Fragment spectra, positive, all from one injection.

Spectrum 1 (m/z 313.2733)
313.275:100 precursor
301.266:6
257.245:5
239.238:7 C16H31O+ (C3H6O2 lost)
155.138:6
123.117:8 C9H15+ (C10H22O3 lost)
121.101:6 C9H13+ (C10H24O3 lost)
109.101:16 C8H13+
97.101:10 C7H13+
95.086:38 C7H11+
93.070:4 C7H9+
85.101:30 C6H13+
83.086:17 C6H11+
81.070:21 C6H9+
71.086:60 C5H11+
69.070:14 C5H9+
67.054:13 C5H7+
58.892:5
57.070:64 C4H9+
57.034:18 C3H5O+
55.055:6 C4H7+
Composition C19H37O3+; not identified further. Class: Glycerolipids. Estimated probability 1.00. It comes off at 8.1 min.

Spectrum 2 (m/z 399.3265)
399.324:97 precursor
381.314:100 C27H41O+ (H2O lost)
273.257:17 C20H33+ (C7H10O2 lost)
269.190:31 C19H25O+ (C8H18O lost)
255.174:15 C18H23O+ (C9H20O lost)
251.179:10
241.159:16 C17H21O+ (C10H22O lost)
191.107:20 C12H15O2+
175.112:16 C12H15O+
173.132:11 C13H17+
173.096:19 C12H13O+
161.132:17 C12H17+
159.117:22 C12H15+
157.101:12 C12H13+
149.133:11 C11H17+
147.117:18 C11H15+
145.101:19 C11H13+
135.117:17 C10H15+
133.101:20 C10H13+
123.117:10 C9H15+
123.080:10 C8H11O+
121.101:17 C9H13+
119.085:16 C9H11+
115.075:12 C6H11O2+
109.101:28 C8H13+
107.086:22 C8H11+
105.070:13 C8H9+
97.101:14 C7H13+
97.065:15 C6H9O+
95.085:37 C7H11+
93.070:15 C7H9+
83.086:20 C6H11+
81.070:29 C6H9+
71.086:17 C5H11+
69.070:27 C5H9+
57.070:20 C4H9+
Composition C27H43O2+; not identified further. Class: Steroids and steroid derivatives. Estimated probability 1.00. It comes off at 8.3 min.

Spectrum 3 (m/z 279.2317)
279.232:46 precursor
261.221:7 C18H29O+ (H2O lost)
223.169:5 C14H23O2+ (C4H8 lost)
173.132:5
163.148:7 C12H19+ (C6H12O2 lost)
159.117:6
153.128:13 C10H17O+ (C8H14O lost)
149.133:8 C11H17+ (C7H14O2 lost)
149.023:8
145.101:5 C11H13+ (C7H18O2 lost)
137.132:15 C10H17+ (C8H14O2 lost)
135.117:23 C10H15+ (C8H16O2 lost)
133.101:9 C10H13+ (C8H18O2 lost)
131.085:6 C10H11+ (C8H20O2 lost)
123.117:33 C9H15+ (C9H16O2 lost)
121.101:19 C9H13+ (C9H18O2 lost)
119.086:9 C9H11+ (C9H20O2 lost)
111.080:6 C7H11O+ (C11H20O lost)
109.101:55 C8H13+ (C10H18O2 lost)
107.085:22 C8H11+ (C10H20O2 lost)
105.070:5 C8H9+ (C10H22O2 lost)
105.034:6 C7H5O+ (C11H26O lost)
97.101:12 C7H13+ (C11H18O2 lost)
97.065:9 C6H9O+ (C12H22O lost)
95.086:88 C7H11+ (C11H20O2 lost)
93.070:16 C7H9+ (C11H22O2 lost)
83.085:16 C6H11+ (C12H20O2 lost)
83.049:6 C5H7O+ (C13H24O lost)
81.070:100 C6H9+ (C12H22O2 lost)
79.054:12 C6H7+
71.086:6 C5H11+
69.070:31 C5H9+
67.055:66 C5H7+
57.070:13 C4H9+
55.055:13 C4H7+
55.018:6 C3H3O+
Composition C18H31O2+; not identified further. Class: Fatty Acyls. May be an in-source fragment. Estimated probability 1.00. It comes off at 7.5 min.

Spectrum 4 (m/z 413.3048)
395.293:39 C27H39O2+ (H2O lost)
367.299:41 C26H39O+ (CH2O2 lost)
277.216:100 C18H29O2+ (C9H12O lost)
269.190:11 C19H25O+ (C8H16O2 lost)
195.138:9 C12H19O2+
189.163:8 C14H21+
177.127:9 C12H17O+
175.112:27 C12H15O+
173.096:23 C12H13O+
163.148:10 C12H19+
163.112:9 C11H15O+
161.132:17 C12H17+
161.096:30 C11H13O+
159.117:19 C12H15+
157.101:14 C12H13+
149.132:24 C11H17+
149.096:15 C10H13O+
147.117:14 C11H15+
147.080:10 C10H11O+
145.101:18 C11H13+
135.117:54 C10H15+
133.101:16 C10H13+
123.117:16 C9H15+
121.101:42 C9H13+
119.085:19 C9H11+
109.101:29 C8H13+
109.065:9 C7H9O+
107.085:27 C8H11+
105.070:14 C8H9+
97.101:21 C7H13+
97.065:19 C6H9O+
95.086:43 C7H11+
93.070:19 C7H9+
83.086:13 C6H11+
81.070:42 C6H9+
69.070:14 C5H9+
Likely formula C27H40O3 ([M+H]+, ion C27H41O3+). Class: Steroids and steroid derivatives. Estimated probability 0.94. It comes off at 7.5 min.
Ranked candidates for C27H40O3 [M+H]+: CC(CCCC(C)C1CCC2C3C=CC4=CC(=O)CCC4(C)C3CCC12C)C(=O)O (in silico) (15%) | COC(=O)CCCCC(C)C1CCC2C3C=CC4=CC(=O)CCC4(C)C3CCC12C (4%) | something else (81%)

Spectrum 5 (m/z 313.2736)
313.275:100 precursor
295.241:4
257.247:9 C16H33O2+ (C3H4O lost)
243.211:2
239.237:5 C16H31O+ (C3H6O2 lost)
159.117:3 C12H15+ (C7H22O3 lost)
151.148:3 C11H19+ (C8H18O3 lost)
145.101:3 C11H13+ (C8H24O3 lost)
143.085:2
135.117:2
131.965:2
131.955:3
131.085:2
123.987:2
123.117:9 C9H15+ (C10H22O3 lost)
121.101:4 C9H13+ (C10H24O3 lost)
119.085:3 C9H11+ (C10H26O3 lost)
111.117:4 C8H15+
109.101:14 C8H13+
107.086:3 C8H11+
103.075:5 C5H11O2+
97.101:13 C7H13+
95.085:35 C7H11+
93.070:3 C7H9+
89.060:5
85.101:32 C6H13+
85.039:2
83.085:18 C6H11+
81.070:20 C6H9+
71.086:50 C5H11+
69.070:12 C5H9+
67.054:12 C5H7+
62.060:5
57.070:63 C4H9+
57.034:22 C3H5O+
55.055:7 C4H7+
Composition C19H37O3+; not identified further. Class: Glycerolipids. Estimated probability 1.00. It comes off at 7.7 min.

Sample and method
Source given for the study: environmental samples
MS platform: Q Exactive
Study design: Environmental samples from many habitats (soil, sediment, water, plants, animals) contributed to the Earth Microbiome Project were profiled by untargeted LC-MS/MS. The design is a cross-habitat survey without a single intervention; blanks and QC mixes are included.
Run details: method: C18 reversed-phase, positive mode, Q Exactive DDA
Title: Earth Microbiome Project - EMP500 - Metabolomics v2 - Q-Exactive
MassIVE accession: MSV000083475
